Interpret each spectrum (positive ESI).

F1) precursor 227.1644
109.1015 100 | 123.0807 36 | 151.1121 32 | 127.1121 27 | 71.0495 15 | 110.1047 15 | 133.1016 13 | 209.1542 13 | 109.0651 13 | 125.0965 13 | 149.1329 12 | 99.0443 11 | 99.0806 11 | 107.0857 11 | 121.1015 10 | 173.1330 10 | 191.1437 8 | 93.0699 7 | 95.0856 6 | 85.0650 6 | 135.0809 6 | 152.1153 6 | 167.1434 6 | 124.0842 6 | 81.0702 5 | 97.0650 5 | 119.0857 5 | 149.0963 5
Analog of 6-[(2Z)-pent-2-en-1-yl]oxan-2-one (CCC=CCC1CCCC(=O)O1); mass difference +58.0419, +C3H6O. 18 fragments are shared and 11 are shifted. Likely C13H22O3, observed as [M+H]+. The link is tentative. RT = 2.9 min.
Peaks:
- 71.0495 = C4H7O+
- 81.0702 = C6H9+
- 85.0650 = C5H9O+
- 93.0699 = C7H9+
- 95.0856 = C7H11+
- 97.0650 = C6H9O+
- 99.0443 = C5H7O2+
- 107.0857 = C8H11+
- 109.0651 = C7H9O+
- 109.1015 = C8H13+
- 125.0965 = C8H13O+
- 127.1121 = C8H15O+
- 133.1016 = C10H13+ loss of C3H10O3
- 149.0963 = C10H13O+ loss of C3H10O2
- 151.1121 = C10H15O+ loss of C3H8O2
- 167.1434 = C11H19O+ loss of C2H4O2
- 191.1437 = C13H19O+ loss of 2 H2O
- 209.1542 = C13H21O2+ loss of H2O

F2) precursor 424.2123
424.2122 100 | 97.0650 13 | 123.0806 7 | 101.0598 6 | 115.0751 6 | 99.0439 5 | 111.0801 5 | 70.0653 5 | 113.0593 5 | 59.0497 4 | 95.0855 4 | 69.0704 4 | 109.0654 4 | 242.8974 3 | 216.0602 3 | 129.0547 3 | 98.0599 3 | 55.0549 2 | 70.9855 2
Ion formula probably C25H30NO5+. RT = 3.5 min.
Peaks:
- 55.0549 = C4H7+
- 59.0497 = C3H7O+
- 69.0704 = C5H9+
- 70.0653 = C4H8N+
- 95.0855 = C7H11+
- 97.0650 = C6H9O+
- 98.0599 = C5H8NO+
- 99.0439 = C5H7O2+
- 101.0598 = C5H9O2+
- 109.0654 = C7H9O+
- 111.0801 = C7H11O+
- 113.0593 = C6H9O2+
- 115.0751 = C6H11O2+
- 129.0547 = C6H9O3+
- 424.2122 = C25H30NO5+ (precursor)

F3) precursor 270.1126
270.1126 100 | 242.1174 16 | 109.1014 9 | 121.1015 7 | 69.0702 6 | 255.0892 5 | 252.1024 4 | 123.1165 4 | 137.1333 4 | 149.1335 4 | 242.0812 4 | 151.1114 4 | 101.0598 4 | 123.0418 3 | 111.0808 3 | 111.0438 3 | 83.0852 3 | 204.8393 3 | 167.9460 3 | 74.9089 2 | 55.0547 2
C16H16NO3+; most likely C16H15NO3 as [M+H]+. No structure assigned. RT = 6.1 min.
Peaks:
- 55.0547 = C4H7+
- 69.0702 = C5H9+
- 83.0852 = C6H11+
- 101.0598 = C5H9O2+
- 111.0438 = C6H7O2+
- 111.0808 = C7H11O+
- 242.0812 = C14H12NO3+ loss of C2H4
- 242.1174 = C15H16NO2+ loss of CO
- 252.1024 = C16H14NO2+ loss of H2O
- 255.0892 = C15H13NO3+•
- 270.1126 = C16H16NO3+ (precursor)

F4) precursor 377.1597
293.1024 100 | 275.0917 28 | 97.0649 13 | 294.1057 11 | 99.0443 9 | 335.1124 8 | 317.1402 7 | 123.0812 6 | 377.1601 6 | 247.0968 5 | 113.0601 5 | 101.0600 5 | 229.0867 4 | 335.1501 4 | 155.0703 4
Formula C20H24O7, ion [M+H]+. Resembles Budlein A isolvalerate (C=C1C(=O)OC2C=C(CO)C3=CC(=O)C(C)(CC(OC(=O)CC(C)C)C12)O3) but not peak for peak; possibly an isomer. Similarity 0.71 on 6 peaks. RT = 4.8 min.
Peaks:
- 229.0867 = C14H13O3+
- 247.0968 = C14H15O4+
- 275.0917 = C15H15O5+
- 293.1024 = C15H17O6+ loss of C5H8O
- 377.1601 = C20H25O7+ (precursor)

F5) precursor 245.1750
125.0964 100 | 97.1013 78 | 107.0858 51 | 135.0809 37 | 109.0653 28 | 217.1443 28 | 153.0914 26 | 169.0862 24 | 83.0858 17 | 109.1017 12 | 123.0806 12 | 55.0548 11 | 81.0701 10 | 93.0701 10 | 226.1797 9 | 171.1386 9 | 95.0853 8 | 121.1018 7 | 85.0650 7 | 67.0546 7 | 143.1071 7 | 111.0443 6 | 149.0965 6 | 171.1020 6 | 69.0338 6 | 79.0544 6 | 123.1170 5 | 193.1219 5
[M+H]+ of C13H24O4. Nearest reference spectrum Diethyl azelate, CCOC(=O)CCCCCCCC(=O)OCC; the fit is partial, so an isomer is as likely. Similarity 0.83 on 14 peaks. RT = 5.5 min.
Peaks:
- 81.0701 = C6H9+
- 83.0858 = C6H11+
- 93.0701 = C7H9+
- 95.0853 = C7H11+
- 97.1013 = C7H13+
- 107.0858 = C8H11+
- 109.1017 = C8H13+
- 125.0964 = C8H13O+
- 143.1071 = C8H15O2+
- 171.1020 = C9H15O3+ loss of C4H10O
- 171.1386 = C10H19O2+ loss of C3H6O2
- 217.1443 = C11H21O4+ loss of C2H4

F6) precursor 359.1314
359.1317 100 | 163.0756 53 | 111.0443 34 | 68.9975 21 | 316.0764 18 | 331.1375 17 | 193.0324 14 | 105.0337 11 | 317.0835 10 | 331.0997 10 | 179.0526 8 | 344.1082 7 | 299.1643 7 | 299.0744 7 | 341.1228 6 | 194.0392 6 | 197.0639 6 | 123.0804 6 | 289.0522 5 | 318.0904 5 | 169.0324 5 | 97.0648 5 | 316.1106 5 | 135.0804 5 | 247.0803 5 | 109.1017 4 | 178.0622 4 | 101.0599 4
Ion formula probably C20H23O4S+. RT = 5.9 min.
Peaks:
- 68.9975 = C3HO2+
- 97.0648 = C6H9O+
- 101.0599 = C5H9O2+
- 105.0337 = C7H5O+
- 109.1017 = C8H13+
- 111.0443 = C6H7O2+
- 135.0804 = C9H11O+
- 163.0756 = C10H11O2+
- 169.0324 = C8H9O2S+
- 179.0526 = C10H11OS+
- 193.0324 = C10H9O2S+
- 194.0392 = C10H10O2S+•
- 197.0639 = C10H13O2S+
- 299.0744 = C17H15O3S+ loss of C3H8O
- 299.1643 = C19H23O3+ loss of COS
- 316.0764 = C17H16O4S+•
- 317.0835 = C17H17O4S+ loss of C3H6
- 331.0997 = C18H19O4S+ loss of C2H4
- 331.1375 = C19H23O3S+ loss of CO
- 341.1228 = C20H21O3S+ loss of H2O
- 344.1082 = C19H20O4S+•
- 359.1317 = C20H23O4S+ (precursor)

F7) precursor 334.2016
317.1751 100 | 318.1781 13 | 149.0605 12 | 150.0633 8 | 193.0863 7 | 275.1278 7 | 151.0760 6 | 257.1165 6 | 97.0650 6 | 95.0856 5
C19H28NO4+; most likely C19H24O4 as [M+NH4]+. No structure assigned. RT = 5.3 min.
Peaks:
- 95.0856 = C7H11+
- 97.0650 = C6H9O+
- 149.0605 = C9H9O2+
- 151.0760 = C9H11O2+
- 193.0863 = C11H13O3+
- 275.1278 = C16H19O4+ loss of C3H9N
- 317.1751 = C19H25O4+ loss of NH3

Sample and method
Organism or sample type: Homo sapiens
Instrument: Q Exactive
Preparation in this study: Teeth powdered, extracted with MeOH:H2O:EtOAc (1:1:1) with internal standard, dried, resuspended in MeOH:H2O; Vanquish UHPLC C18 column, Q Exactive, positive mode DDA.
Treatment: peroxymonosulfate bleaching
Method: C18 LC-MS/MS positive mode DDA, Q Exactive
Material: tooth crown (enamel and dentin)
Project: phase 3 300 human teeth samples
Accession: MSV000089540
